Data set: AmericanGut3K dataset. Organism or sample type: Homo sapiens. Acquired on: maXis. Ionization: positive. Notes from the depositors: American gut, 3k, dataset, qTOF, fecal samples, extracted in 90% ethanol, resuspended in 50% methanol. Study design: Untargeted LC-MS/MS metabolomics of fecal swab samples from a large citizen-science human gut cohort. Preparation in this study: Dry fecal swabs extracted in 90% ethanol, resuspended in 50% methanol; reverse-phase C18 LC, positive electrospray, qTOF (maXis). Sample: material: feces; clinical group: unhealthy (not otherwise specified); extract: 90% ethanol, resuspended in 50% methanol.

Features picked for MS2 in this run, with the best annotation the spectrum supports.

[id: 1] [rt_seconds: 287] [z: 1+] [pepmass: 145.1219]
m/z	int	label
145.1214	999	C8H17O2+ (precursor)
125.0982	24
121.9655	16
117.0901	23	C6H13O2+ loss of C2H4
109.1015	37	C8H13+ loss of 2 H2O
107.0729	28
104.0453	21
103.0752	209	C5H11O2+ loss of C3H6
101.0594	44	C5H9O2+ loss of C3H8
97.1009	18
97.0630	14
91.0540	15
90.0621	31
89.0589	547
83.0858	25	C6H11+ loss of C2H6O2
83.0482	68	C5H7O+ loss of C3H10O
81.0681	20
75.0416	16
//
C8H17O2+; most likely C8H16O2 as [M+H]+. No structure assigned. Likely class: Fatty Acyls.
Ranked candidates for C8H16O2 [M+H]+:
0.23 octanoate, CCCCCCCC(=O)O
0.05 6-Methylheptanoic acid, CC(C)CCCCC(=O)O
0.04 Methyl heptanoate, CCCCCCC(=O)OC
0.68 something else

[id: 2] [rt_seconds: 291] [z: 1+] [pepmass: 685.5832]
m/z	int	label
685.5870	226	C38H77N4O6+ (precursor)
366.2284	22
365.2780	21
362.9837	25
345.3068	26
344.3005	88
343.2958	546	C19H39N2O3+
241.2351	197
240.2327	999	C15H30NO+
221.1390	46
213.1224	21
190.1214	22
177.1124	62
168.1108	32
155.0988	25
146.0945	28
133.0859	100
124.0789	46
102.0677	28
89.0593	73
87.0429	37
80.0517	28
//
Composition C38H77N4O6+; not identified further.

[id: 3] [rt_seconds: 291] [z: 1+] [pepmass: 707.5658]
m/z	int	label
707.5585	335	C38H76N4NaO6+ (precursor)
582.2410	66
388.1884	66
366.2833	266
365.2777	999
361.7209	64
343.2953	219
335.2288	93
307.2715	120	C17H36N2NaO+
307.2412	83	C23H31+
294.2223	71	C21H28N+
289.1629	74
284.1825	62	C13H27NNaO4+
240.2319	337	C15H30NO+
235.8192	64
223.0636	77
221.1351	128
220.8194	126
207.1187	72
177.1146	66
168.1070	125
157.0873	79
146.0892	110
133.0867	443
117.0896	77
113.0572	81	C4H10NaO2+
102.0678	130
89.0582	360
//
Composition C38H76N4NaO6+; not identified further. This ion alone may not settle the call.

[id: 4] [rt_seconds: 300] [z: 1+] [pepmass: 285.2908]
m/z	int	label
285.2896	999	C17H37N2O+ (precursor)
269.2654	30
268.2617	131	C17H34NO+ loss of NH3
268.2343	17
266.9945	15
264.1422	19
256.1687	15
254.1536	14
240.2293	33
229.1290	15
213.1622	16
200.2053	20
195.0387	16
189.1593	15
183.1724	56
156.1215	15
156.0329	14
151.1546	17
136.0982	15
120.0791	14
109.1005	19	C8H13+
103.1204	33
97.0971	16
95.0834	25
87.1003	24
86.0960	184	C5H12N+
85.0981	18
81.0728	14
//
C17H37N2O+; most likely C17H36N2O as [M+H]+. No structure assigned.

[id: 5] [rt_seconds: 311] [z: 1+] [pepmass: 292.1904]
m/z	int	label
292.1871	74	C17H26NO3+ (precursor)
246.1842	36	C16H24NO+ loss of CH2O2
167.0886	161
166.0856	999	C9H12NO2+ (piece *NC(Cc1ccccc1)C(=O)O)
127.1116	60	C8H15O+ (piece *C(=O)CCCCCCC)
121.0852	55
120.0805	702	C8H10N+ phenylalanine immonium
//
[M+H]+, C17H25NO3, CCCCCCCC(=O)NC(Cc1ccccc1)C(=O)O, Phe-C8:0 [level 2]

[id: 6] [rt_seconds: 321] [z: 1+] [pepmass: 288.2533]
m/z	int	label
288.2534	939	C16H34NO3+ (precursor)
270.2423	62	C16H32NO2+ loss of H2O
228.2036	27
227.2004	223	C14H27O2+ loss of C2H7NO
107.0886	43
106.0855	999	C4H12NO2+
89.0778	20
88.0750	344	C4H10NO+
//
Composition C16H34NO3+; not identified further. Likely class: Fatty Acyls.

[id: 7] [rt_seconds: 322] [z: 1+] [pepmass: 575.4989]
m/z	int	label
289.2558	218
288.2529	999	C16H34NO3+
270.2400	38
227.1995	63	C14H27O2+
106.0856	147	C4H12NO2+
88.0753	52	C4H10NO+
//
Composition C32H67N2O6+; not identified further. Likely class: Fatty Acyls.

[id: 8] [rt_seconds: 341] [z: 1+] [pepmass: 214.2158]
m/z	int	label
214.2167	999	C13H28NO+ (precursor)
196.1748	10
196.1187	9
191.1664	12
174.1842	9	C10H24NO+ loss of C3H4
173.1566	21
159.1859	15
151.9406	12
149.9433	12
144.1374	123	C8H18NO+ loss of C5H10
144.1167	9
131.9278	12
125.0965	12
121.0979	10
120.0822	12
97.0988	17
89.0596	8
88.0739	9
83.0827	15
//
C13H28NO+; most likely C13H27NO as [M+H]+. No structure assigned.

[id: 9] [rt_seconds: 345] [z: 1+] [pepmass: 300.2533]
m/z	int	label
300.2532	221	C17H34NO3+ (precursor)
118.0858	105	C5H12NO2+
101.0783	74
101.0594	25
100.0751	999	C5H10NO+
//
C17H34NO3+; most likely C17H33NO3 as [M+H]+. No structure assigned.

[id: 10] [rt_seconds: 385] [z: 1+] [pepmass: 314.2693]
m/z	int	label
314.2708	119	C18H36NO3+ (precursor)
312.2646	27
297.2404	34
296.2514	33
291.8493	22
269.2660	29
268.2654	49
184.1806	33
183.1748	44	C12H23O+
132.1017	999	C6H14NO2+
131.0871	21
111.1174	44	C8H15+
110.1067	22
87.1007	39
86.0954	600	C5H12N+
85.1000	34
76.0335	23
//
C18H36NO3+; most likely C18H35NO3 as [M+H]+. No structure assigned. Likely class: Carboxylic acids and derivatives.
Ranked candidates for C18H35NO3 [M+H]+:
0.30 2-(dodecanoylamino)-4-methylpentanoic acid, CCCCCCCCCCCC(=O)NC(CC(C)C)C(=O)O
0.70 something else

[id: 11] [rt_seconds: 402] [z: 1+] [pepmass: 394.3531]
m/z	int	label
378.3282	170
377.3254	999	C21H45O5+ loss of NH3
371.1877	25
228.2421	24
196.1254	69
195.1220	355	C8H19O5+
177.1138	83
153.1016	21
133.0851	104
113.1315	30
99.1124	32
89.0587	121
85.1000	80	C6H13+
//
C21H48NO5+; most likely C21H44O5 as [M+NH4]+. No structure assigned. Likely class: Organooxygen compounds.
Ranked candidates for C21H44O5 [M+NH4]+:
0.25 2-[2-[2-(2-tridecoxyethoxy)ethoxy]ethoxy]ethanol, CCCCCCCCCCCCCOCCOCCOCCOCCO
0.03 2-[2-[2-[2-(11-methyldodecoxy)ethoxy]ethoxy]ethoxy]ethanol, CC(C)CCCCCCCCCCOCCOCCOCCOCCO
0.72 something else

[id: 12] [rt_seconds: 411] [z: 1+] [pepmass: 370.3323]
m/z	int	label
370.3313	999	C22H44NO3+ (precursor)
352.3209	54	C22H42NO2+ loss of H2O
309.2785	83	C20H37O2+ loss of C2H7NO
106.0851	799	C4H12NO2+
89.0796	27
88.0749	274	C4H10NO+
//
Level 3: C22H43NO3 | [M+H]+ | FA 18:1 amide of diethanolamine or isomer. (N-acyl amide)

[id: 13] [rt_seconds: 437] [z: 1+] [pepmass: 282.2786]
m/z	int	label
282.2795	999	C18H36NO+ (precursor)
266.2607	50
265.2527	280	C18H33O+ loss of NH3
262.2202	71
261.2383	41
248.2426	54
247.2376	98
191.1782	75
181.1572	111	C12H21O+
170.1527	100	C10H20NO+
156.1320	41
151.1545	46
149.1392	44
142.1215	40	C8H16NO+
135.1178	55
128.1074	148	C7H14NO+
125.0943	59
114.0911	149	C6H12NO+
114.0591	45
111.0810	170	C7H11O+
110.1022	68
109.1005	64	C8H13+
98.0993	50
98.0668	42
97.1002	129	C7H13+
95.0841	82
86.0586	45
81.0726	64
//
Composition C18H36NO+; not identified further.
